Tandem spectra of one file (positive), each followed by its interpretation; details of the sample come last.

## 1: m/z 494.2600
119.086 (9, C9H11+), 126.022 (61, C2H8NO3S+), 208.064 (14, C7H14NO4S+), 209.133 (100, C16H17+), 210.136 (18), 227.143 (11, C16H19O+), 333.221 (25, C24H29O+ loss of C2H11NO5S), 334.224 (8), 335.236 (17, C24H31O+ loss of C2H9NO5S), 351.232 (18, C24H31O2+ loss of C2H9NO4S), 353.247 (13, C24H33O2+ loss of C2H7NO4S), 460.251 (8), 476.247 (14, C26H38NO5S+ loss of H2O), 478.263 (13)
ID: The ion is C26H40NO6S+. Likely class: Steroids and steroid derivatives. Confidence 0.97. RT 2.8 min.
Structure candidates, most likely first: 0.12 CC(CCC(=O)NCCS(=O)(=O)O)C1CCC2C3C(O)CC4=CC(=O)CCC4(C)C3CC(O)C12C as [M+H-H2O]+ (in silico); 0.09 CC(CCC(=O)NCCS(=O)(=O)O)C1CCC2C3C=CC4=CC(=O)CCC4(C)C3CC(O)C12C as [M+H]+ (in silico); 0.79 something else

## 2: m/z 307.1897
58.066 (27), 71.086 (9, C5H11+), 81.070 (9, C6H9+), 91.054 (100, C7H7+), 92.058 (15), 95.087 (9, C7H11+), 99.081 (8, C6H11O+), 107.085 (7, C8H11+), 119.086 (6, C9H11+ loss of C9H16O4), 131.086 (7, C10H11+ loss of C8H16O4), 145.102 (6, C11H13+ loss of C7H14O4), 164.071 (7), 214.180 (44), 215.183 (14)
ID: The ion is C18H27O4+. Confidence 0.97. RT 3.3 min.

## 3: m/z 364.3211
58.066 (12, C3H8N+), 81.070 (3, C6H9+), 91.054 (40, C7H7+), 126.022 (6), 211.112 (4), 254.247 (6, C16H32NO+ loss of C7H10O), 256.263 (6, C16H34NO+ loss of C7H8O), 267.174 (18), 272.258 (16, C16H34NO2+ loss of C7H8), 285.184 (5), 313.179 (4), 329.211 (4), 331.190 (7), 364.321 (100, precursor)
ID: The ion is C23H42NO2+. Confidence 0.96. RT 3.4 min.
Structure candidates for C23H42NO2 [M]+, most likely first: 0.06 benzoxonium chloride, CCCCCCCCCCCC[N+](CCO)(CCO)Cc1ccccc1; 0.06 C[N+](C)(CCCCCCCCCCCCC(O)CO)Cc1ccccc1 (in silico); 0.88 something else

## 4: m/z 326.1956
76.040 (32, C2H6NO2+), 95.086 (32, C7H11+), 107.086 (41, C8H11+), 125.096 (59, C8H13O+), 135.081 (40, C9H11O+ loss of C8H17NO4), 173.133 (28, C13H17+ loss of C4H11NO5), 187.148 (46, C14H19+ loss of C3H9NO5), 191.143 (56, C13H19O+ loss of C4H9NO4), 205.159 (24, C14H21O+ loss of C3H7NO4), 215.143 (54, C15H19O+ loss of C2H9NO4), 233.154 (100, C15H21O2+ loss of C2H7NO3), 262.180 (55, C16H24NO2+ loss of CH2O2 + H2O), 280.190 (27, C16H26NO3+ loss of CH2O2), 308.185 (69, C17H26NO4+ loss of H2O)
ID: The ion is C17H28NO5+. Confidence 0.98. RT 3.0 min.

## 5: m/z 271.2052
81.070 (29, C6H9+ loss of C13H18O), 95.086 (53, C7H11+ loss of C12H16O), 105.070 (49, C8H9+ loss of C11H18O), 107.087 (29), 109.101 (26, C8H13+ loss of C11H14O), 131.086 (31, C10H11+ loss of C9H16O), 145.101 (64, C11H13+ loss of C8H14O), 147.117 (31, C11H15+ loss of C8H12O), 157.101 (28, C12H13+ loss of C7H14O), 159.117 (27, C12H15+ loss of C7H12O), 171.117 (27, C13H15+ loss of C6H12O), 227.183 (30), 253.195 (82, C19H25+ loss of H2O), 271.205 (100, precursor)
ID: The ion is C19H27O+. Confidence 1.00. RT 3.2 min.

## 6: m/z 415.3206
81.070 (34, C6H9+), 95.085 (25, C7H11+), 107.085 (24, C8H11+), 109.101 (47, C8H13+), 121.101 (18, C9H13+), 145.101 (24, C11H13+), 147.119 (19), 157.101 (16, C12H13+), 159.117 (29, C12H15+), 253.194 (18, C19H25+ loss of C8H18O3), 379.300 (27, C27H39O+ loss of 2 H2O), 397.310 (82, C27H41O2+ loss of H2O), 398.314 (26), 415.321 (100, precursor)
ID: Level 3: related to the [M+H]+ ion of 7-Oxocholesterol, CC(C)CCCC(C)C1CCC2C3C(=O)C=C4CC(O)CCC4(C)C3CCC12C, with +O -H2 (+13.9793 Da). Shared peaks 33, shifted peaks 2. Likely C27H42O3, observed as [M+H]+. The scaffold is a hypothesis. RT 3.8 min.

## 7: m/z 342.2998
55.055 (1, C4H7+), 81.070 (1, C6H9+), 95.085 (2, C7H11+), 97.101 (1, C7H13+), 109.101 (1, C8H13+), 126.022 (1), 164.071 (1), 170.154 (1, C10H20NO+ loss of C10H20O2), 177.128 (1, C12H17O+ loss of C8H23NO2), 188.165 (3, C10H22NO2+ loss of C10H18O), 189.166 (1), 200.201 (4, C12H26NO+ loss of C8H14O2), 219.141 (1), 342.300 (100, precursor)
ID: The ion is C20H40NO3+. Confidence 0.92. RT 3.3 min.

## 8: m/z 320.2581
58.066 (15, C3H8N+), 81.070 (3, C6H9+), 91.054 (54, C7H7+), 92.058 (5), 95.086 (5, C7H11+), 105.071 (3, C8H9+), 107.086 (4, C8H11+), 121.101 (4, C9H13+ loss of C11H21NO2), 124.076 (5, C7H10NO+ loss of C13H24O), 228.196 (25, C13H26NO2+ loss of C7H8), 229.199 (4), 257.194 (5), 303.200 (5), 320.258 (100, precursor)
ID: Ion C20H34NO2+, likely [M]+ of C20H34NO2; structure open. Confidence 0.92. RT 3.6 min.
Structure candidates for C20H34NO2 [M]+, most likely first: 0.17 C[N+](C)(CCCCCCCCCCC(=O)O)Cc1ccccc1 (in silico); 0.83 something else

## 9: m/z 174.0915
70.065 (1), 86.096 (1), 91.054 (1), 109.101 (2), 118.066 (1), 119.086 (1), 130.065 (11, C9H8N+ loss of C2H4O), 131.086 (1), 145.052 (1), 146.060 (42, C9H8NO+ loss of C2H4), 147.064 (5), 159.077 (1), 174.092 (100, precursor)
ID: The ion is C11H12NO+. Confidence 1.00. RT 2.8 min.

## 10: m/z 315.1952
107.086 (26, C8H11+), 109.101 (17, C8H13+), 121.101 (22, C9H13+ loss of C11H14O3), 131.086 (35, C10H11+ loss of C10H16O3), 145.101 (18, C11H13+ loss of C9H14O3), 147.081 (25, C10H11O+ loss of C10H16O2), 157.101 (17, C12H13+ loss of C8H14O3), 171.117 (17, C13H15+ loss of C7H12O3), 195.117 (18, C15H15+ loss of C5H12O3), 251.179 (42, C19H23+ loss of CH2O2 + H2O), 253.195 (16), 269.189 (34, C19H25O+ loss of CH2O2), 297.189 (17), 315.195 (100, precursor)
ID: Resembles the [M+H-H2O]+ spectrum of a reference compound (C=C1CCC2C(C)(C(=O)O)CCCC2(C)C1CCC(=CCO)CO, m/z 319.2268); the precursor differs by -H4. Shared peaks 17, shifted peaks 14. Ion formula C20H27O3+. Treat the relationship as a lead only. RT 3.1 min.

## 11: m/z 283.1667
69.070 (100, C5H9+), 81.071 (12, C6H9+), 95.086 (12, C7H11+ loss of C12H12O2), 105.070 (8, C8H9+ loss of C11H14O2), 107.086 (10, C8H11+ loss of C11H12O2), 109.102 (9, C8H13+ loss of C11H10O2), 119.086 (9, C9H11+ loss of C10H12O2), 145.101 (13, C11H13+ loss of C8H10O2), 159.117 (8, C12H15+ loss of C7H8O2), 187.112 (30, C13H15O+ loss of C6H8O), 199.112 (9, C14H15O+ loss of C5H8O), 213.127 (15, C15H17O+ loss of C4H6O), 239.180 (16, C18H23+ loss of CO2), 267.179 (12)
ID: The ion is C19H23O2+. Confidence 0.99. RT 3.0 min.

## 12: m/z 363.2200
81.070 (11, C6H9+), 95.086 (10, C7H11+), 105.070 (15, C8H9+), 107.086 (10, C8H11+), 119.086 (10, C9H11+), 126.022 (11), 147.117 (27, C11H15+), 151.075 (11, C9H11O2+), 175.112 (100, C12H15O+ loss of C9H16O4), 176.115 (12), 193.122 (26, C12H17O2+ loss of C9H14O3), 345.206 (61, C21H29O4+ loss of H2O), 346.208 (15), 363.217 (25, precursor)
ID: The ion is C21H31O5+. Confidence 1.00. RT 3.2 min.

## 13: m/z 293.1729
58.066 (34), 81.070 (12, C6H9+), 91.054 (100, C7H7+), 95.085 (16, C7H11+ loss of C10H14O4), 107.086 (12, C8H11+ loss of C9H14O4), 151.112 (20, C10H15O+ loss of C7H10O3), 159.117 (14, C12H15+ loss of C5H10O4), 200.201 (44), 211.148 (15, C16H19+ loss of CH6O4), 229.159 (67, C16H21O+ loss of CH2O2 + H2O), 230.166 (15, C16H22O+•), 247.169 (61, C16H23O2+ loss of CH2O2), 248.172 (12), 275.168 (14)
ID: The ion is C17H25O4+. Confidence 0.99. RT 3.4 min.

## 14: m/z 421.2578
81.070 (24, C6H9+), 95.086 (24, C7H11+), 197.133 (35, C15H17+), 209.133 (23, C16H17+), 303.210 (21, C23H27+ loss of CH10O6), 321.220 (35, C23H29O+ loss of CH8O5), 349.216 (39, C24H29O2+ loss of H8O4), 351.231 (59), 367.227 (48, C24H31O3+ loss of 3 H2O), 369.242 (81), 385.237 (100, C24H33O4+ loss of 2 H2O), 386.240 (29), 387.253 (58), 405.264 (25)
ID: The ion is C24H37O6+. Likely class: Steroids and steroid derivatives. Confidence 1.00. RT 3.7 min.

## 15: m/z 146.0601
84.044 (4), 84.081 (38), 86.097 (2), 91.054 (5, C7H7+ loss of C2HNO), 99.044 (5), 100.112 (4), 118.065 (100, C8H8N+ loss of CO), 119.069 (10), 121.966 (3), 122.019 (3), 123.965 (10), 130.086 (16), 146.060 (34, precursor)
ID: The ion is C9H8NO+. Confidence 0.98. RT 2.7 min.

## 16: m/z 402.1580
70.065 (9, C4H8N+), 72.081 (9, C4H10N+), 86.097 (17, C5H12N+), 126.022 (64, C2H8NO3S+), 165.091 (17, C10H13O2+), 189.092 (10, C12H13O2+), 199.112 (10, C14H15O+), 217.122 (15, C14H17O2+ loss of C4H11NO5S), 231.138 (35, C15H19O2+ loss of C3H9NO5S), 241.122 (15, C16H17O2+ loss of C2H11NO5S), 259.133 (100, C16H19O3+ loss of C2H9NO4S), 260.136 (19), 384.148 (37, C18H26NO6S+ loss of H2O), 385.151 (9)
ID: Ion C18H28NO7S+, likely [M+H]+ of C18H27NO7S; structure open. Confidence 0.93. RT 2.9 min.
Structure candidates for C18H27NO7S [M+H]+, most likely first: 0.11 CC1=C(C)C(=O)C(CCC(C)(O)CCC(=O)NCCS(=O)(=O)O)=C(C)C1=O (in silico); 0.89 something else

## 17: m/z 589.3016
180.102 (13, C10H14NO2+), 299.138 (28, C17H19N2O3+), 301.154 (23, C17H21N2O3+), 333.183 (21), 343.165 (64, C19H23N2O4+), 346.191 (44, C22H24N3O+), 348.207 (43, C22H26N3O+), 392.197 (17, C23H26N3O3+ loss of C10H15NO3), 406.212 (29, C24H28N3O3+ loss of C9H13NO3), 421.236 (17), 464.218 (100, C26H30N3O5+ loss of C7H11NO), 465.224 (77, C28H33O6+ loss of C5H8N4), 466.231 (44, C26H32N3O5+ loss of C7H9NO), 589.301 (31, precursor)
ID: Ion C33H41N4O6+, likely [M+H]+ of C33H40N4O6; structure open. Likely class: Tetrapyrroles and derivatives. Confidence 0.98. RT 3.7 min.
Structure candidates for C33H40N4O6 [M+H]+, most likely first: 0.50 C=CC1=C(C)C(CC2=NC(=Cc3[nH]c(CC4NC(=O)C(C)=C4CC)c(C)c3CCC(=O)O)C(CCC(=O)O)=C2C)NC1=O; 0.50 something else

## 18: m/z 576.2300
86.097 (14, C5H12N+), 126.022 (100, C2H8NO3S+), 157.101 (17, C12H13+), 159.117 (23, C12H15+), 208.064 (18, C7H14NO4S+), 209.132 (15, C16H17+), 335.236 (39, C24H31O+), 336.239 (13), 337.252 (21, C24H33O+), 353.247 (33, C24H33O2+), 460.251 (13, C22H38NO9+ loss of C4H4S2), 462.267 (30, C22H40NO9+ loss of C4H2S2), 478.262 (33, C26H40NO5S+ loss of H2O4S), 479.267 (13)
ID: The ion is C26H42NO9S2+. Likely class: Steroids and steroid derivatives. Confidence 0.99. RT 3.5 min.

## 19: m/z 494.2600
119.086 (7, C9H11+), 126.022 (59, C2H8NO3S+), 155.085 (9, C12H11+), 173.096 (9, C12H13O+), 197.133 (8, C15H17+), 208.064 (7, C7H14NO4S+), 209.133 (100, C16H17+), 210.136 (19), 227.143 (11, C16H19O+), 315.210 (9, C24H27+ loss of C2H13NO6S), 333.220 (28, C24H29O+ loss of C2H11NO5S), 334.224 (9), 351.232 (20, C24H31O2+ loss of C2H9NO4S), 476.246 (16, C26H38NO5S+ loss of H2O)
ID: The ion is C26H40NO6S+. Confidence 0.97. RT 3.5 min.
Structure candidates, most likely first: 0.12 CC(CCC(=O)NCCS(=O)(=O)O)C1CCC2C3C(O)CC4=CC(=O)CCC4(C)C3CC(O)C12C as [M+H-H2O]+ (in silico); 0.09 CC(CCC(=O)NCCS(=O)(=O)O)C1CCC2C3C=CC4=CC(=O)CCC4(C)C3CC(O)C12C as [M+H]+ (in silico); 0.79 something else

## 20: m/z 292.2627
58.066 (16, C3H8N+), 81.070 (2, C6H9+), 91.054 (52, C7H7+), 92.057 (4), 95.085 (3, C7H11+ loss of C12H23NO), 119.085 (2, C9H11+ loss of C10H23NO), 151.112 (4, C10H15O+ loss of C9H19N), 159.117 (3, C12H15+ loss of C7H19NO), 200.201 (24, C12H26NO+ loss of C7H8), 201.204 (4), 211.148 (3), 229.158 (10), 247.169 (10), 292.263 (100, precursor)
ID: Ion C19H34NO+, likely [M]+ of C19H34NO; structure open. Likely class: Benzene and substituted derivatives. Confidence 0.90. RT 3.4 min.
Structure candidates for C19H34NO [M]+, most likely first: 0.22 C[N+](C)(CCCCCCCCCCO)Cc1ccccc1 (in silico); 0.78 something else

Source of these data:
Organism or sample type: Mus musculus
Mass spectrometer: Q Exactive
Health: healthy
Material: feces
Genotype: Ldlr knockout
Time: age 13 weeks
Medium: high-fat diet
Method: RPLC positive mode Q Exactive
Treatment: air (control)
Study: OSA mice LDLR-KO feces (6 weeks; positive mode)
Tags: sleep apnea, atherosclerosis, gut microbiome, gut metabolome, metabolic diseases
